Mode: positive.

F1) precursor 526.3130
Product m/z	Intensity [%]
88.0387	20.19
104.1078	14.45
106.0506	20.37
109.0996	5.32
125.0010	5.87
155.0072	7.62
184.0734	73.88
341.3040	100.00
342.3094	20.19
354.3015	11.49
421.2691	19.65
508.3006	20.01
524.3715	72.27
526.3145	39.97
Lipid LPS 18:0 (C24H48NO9P, [M+H]+); chains and positions are not fixed. Retention 348 s.
Fragment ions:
88.0387 C3H6NO2+
106.0506 C3H8NO3+
109.0996 C8H13+
184.0734 C5H15NO4P+
341.3040 C21H41O3+ loss of C3H8NO6P
354.3015 C21H40NO3+ loss of C3H9O6P
421.2691 C21H42O6P+ loss of C3H7NO3
508.3006 C24H47NO8P+ loss of H2O
526.3145 C24H49NO9P+ precursor

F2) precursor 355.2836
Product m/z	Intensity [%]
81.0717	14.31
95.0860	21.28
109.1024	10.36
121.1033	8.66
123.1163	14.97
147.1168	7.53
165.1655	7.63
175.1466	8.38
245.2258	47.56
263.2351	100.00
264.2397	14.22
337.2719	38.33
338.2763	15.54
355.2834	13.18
Tentative: MG 18:2 (C21H38O4, [M+H]+). Belongs to monoacylglycerol. Retention 366 s.
Fragment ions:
95.0860 C7H11+
123.1163 C9H15+
147.1168 C11H15+
175.1466 C13H19+ loss of C8H20O4
245.2258 C18H29+ loss of C3H10O4
263.2351 C18H31O+ loss of C3H8O3
337.2719 C21H37O3+ loss of H2O
355.2834 C21H39O4+ precursor

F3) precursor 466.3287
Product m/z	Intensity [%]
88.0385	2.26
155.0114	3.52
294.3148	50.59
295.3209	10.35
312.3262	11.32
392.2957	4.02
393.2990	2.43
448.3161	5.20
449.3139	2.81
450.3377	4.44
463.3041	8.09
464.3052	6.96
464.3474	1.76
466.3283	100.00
Ion C23H49NO6P+, likely [M+H]+ of C23H48NO6P; structure open. Class: Glycerophospholipids. Retention 340 s.
Fragment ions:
88.0385 C3H6NO2+
294.3148 C20H40N+ loss of C3H9O6P
312.3262 C20H42NO+ loss of C3H7O5P
448.3161 C23H47NO5P+ loss of H2O
466.3283 C23H49NO6P+ precursor
Structure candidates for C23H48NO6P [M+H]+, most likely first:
CCCCCCCCC=CCCCCCCCCNCCOP(=O)(O)OCC(O)CO (in silico) (0.09)
something else (0.91)

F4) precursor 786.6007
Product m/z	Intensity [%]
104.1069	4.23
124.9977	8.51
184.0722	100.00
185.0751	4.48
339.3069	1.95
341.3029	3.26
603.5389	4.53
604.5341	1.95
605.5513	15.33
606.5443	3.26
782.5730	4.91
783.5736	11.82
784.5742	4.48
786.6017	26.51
Lipid: PC 36:2 (C44H84NO8P, [M+H]+). Retention 342 s.
Fragment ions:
104.1069 C5H14NO+
184.0722 C5H15NO4P+
786.6017 C44H85NO8P+ precursor

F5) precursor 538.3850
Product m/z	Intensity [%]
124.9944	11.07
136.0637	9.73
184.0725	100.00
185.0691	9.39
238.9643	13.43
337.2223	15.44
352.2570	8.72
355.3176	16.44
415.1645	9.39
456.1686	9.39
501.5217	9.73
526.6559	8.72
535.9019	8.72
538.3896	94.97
[M+H]+ of LPC 19:0, C27H56NO7P (rule-based lipid annotation). Retention 360 s.
Fragment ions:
184.0725 C5H15NO4P+
352.2570 C17H39NO4P+ loss of C10H18O3
355.3176 C22H43O3+ loss of C5H14NO4P

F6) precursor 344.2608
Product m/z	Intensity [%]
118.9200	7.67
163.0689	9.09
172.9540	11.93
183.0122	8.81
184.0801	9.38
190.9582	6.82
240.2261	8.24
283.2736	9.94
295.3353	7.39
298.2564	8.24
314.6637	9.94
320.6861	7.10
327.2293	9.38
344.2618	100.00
Unknown. Retention 342 s.

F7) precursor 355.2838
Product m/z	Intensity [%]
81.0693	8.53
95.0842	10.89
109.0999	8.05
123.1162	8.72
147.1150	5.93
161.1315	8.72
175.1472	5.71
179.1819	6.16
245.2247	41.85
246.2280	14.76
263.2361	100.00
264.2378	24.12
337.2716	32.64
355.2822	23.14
Lipid MG 18:2 (C21H38O4, [M+H]+), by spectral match. Retention 375 s.
Fragment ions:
81.0693 C6H9+
95.0842 C7H11+
109.0999 C8H13+
123.1162 C9H15+
161.1315 C12H17+ loss of C9H22O4
175.1472 C13H19+ loss of C8H20O4
245.2247 C18H29+ loss of C3H10O4
263.2361 C18H31O+ loss of C3H8O3
337.2716 C21H37O3+ loss of H2O
355.2822 C21H39O4+ precursor

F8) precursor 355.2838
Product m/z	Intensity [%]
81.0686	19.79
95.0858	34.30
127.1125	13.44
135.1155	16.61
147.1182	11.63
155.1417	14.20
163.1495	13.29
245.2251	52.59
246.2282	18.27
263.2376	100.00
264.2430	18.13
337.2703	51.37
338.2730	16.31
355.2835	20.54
Level 3: C21H38O4 | [M+H]+ | MG 18:2 or isomer. Retention 368 s.
Fragment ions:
81.0686 C6H9+
95.0858 C7H11+
135.1155 C10H15+
155.1417 C10H19O+
245.2251 C18H29+ loss of C3H10O4
263.2376 C18H31O+ loss of C3H8O3
337.2703 C21H37O3+ loss of H2O
355.2835 C21H39O4+ precursor

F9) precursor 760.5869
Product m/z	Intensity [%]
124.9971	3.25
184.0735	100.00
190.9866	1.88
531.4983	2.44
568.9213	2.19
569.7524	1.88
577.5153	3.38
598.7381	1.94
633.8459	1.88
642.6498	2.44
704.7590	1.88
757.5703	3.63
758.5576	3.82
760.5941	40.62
Lipid: PC 34:1 (C42H82NO8P, [M+H]+). Sum composition; the individual chains are not resolved. Retention 356 s.
Fragment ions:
184.0735 C5H15NO4P+

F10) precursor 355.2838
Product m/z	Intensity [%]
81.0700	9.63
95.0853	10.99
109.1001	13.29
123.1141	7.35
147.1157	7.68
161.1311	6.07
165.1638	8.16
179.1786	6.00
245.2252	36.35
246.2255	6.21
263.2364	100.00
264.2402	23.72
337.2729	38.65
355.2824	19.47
MG 18:2, C21H38O4, [M+H]+ (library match). Compound class: monoacylglycerol. Retention 376 s.
Fragment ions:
81.0700 C6H9+
95.0853 C7H11+
109.1001 C8H13+
147.1157 C11H15+
161.1311 C12H17+ loss of C9H22O4
165.1638 C12H21+ loss of C9H18O4
179.1786 C13H23+ loss of C8H16O4
245.2252 C18H29+ loss of C3H10O4
263.2364 C18H31O+ loss of C3H8O3
337.2729 C21H37O3+ loss of H2O
355.2824 C21H39O4+ precursor

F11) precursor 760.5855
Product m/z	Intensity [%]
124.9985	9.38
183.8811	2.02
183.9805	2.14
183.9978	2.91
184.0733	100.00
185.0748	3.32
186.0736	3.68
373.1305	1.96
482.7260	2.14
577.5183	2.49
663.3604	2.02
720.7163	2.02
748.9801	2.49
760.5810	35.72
phosphatidylcholine; PC 34:1; C42H82NO8P; [M+H]+. Retention 361 s.
Fragment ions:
124.9985 C2H6O4P+
184.0733 C5H15NO4P+
760.5810 C42H83NO8P+ precursor

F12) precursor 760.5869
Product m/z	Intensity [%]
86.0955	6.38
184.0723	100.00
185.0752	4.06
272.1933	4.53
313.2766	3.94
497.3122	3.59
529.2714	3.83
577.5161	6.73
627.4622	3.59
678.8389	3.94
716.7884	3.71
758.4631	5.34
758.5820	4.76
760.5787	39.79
phosphatidylcholine; PC 34:1; C42H82NO8P; [M+H]+. Retention 347 s.
Fragment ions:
86.0955 C5H12N+
184.0723 C5H15NO4P+
577.5161 C37H69O4+ loss of C5H14NO4P
760.5787 C42H83NO8P+ precursor

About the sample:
Organism: Mus musculus
Mass spectrometer: Bruker impact HD (Q-TOF)
Study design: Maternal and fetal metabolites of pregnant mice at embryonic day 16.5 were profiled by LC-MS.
Sample: time: embryonic day 16.5
Study: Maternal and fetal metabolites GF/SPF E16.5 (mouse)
Tags: Fetomaternal, Germ-Free, Pregnancy, Microbiome
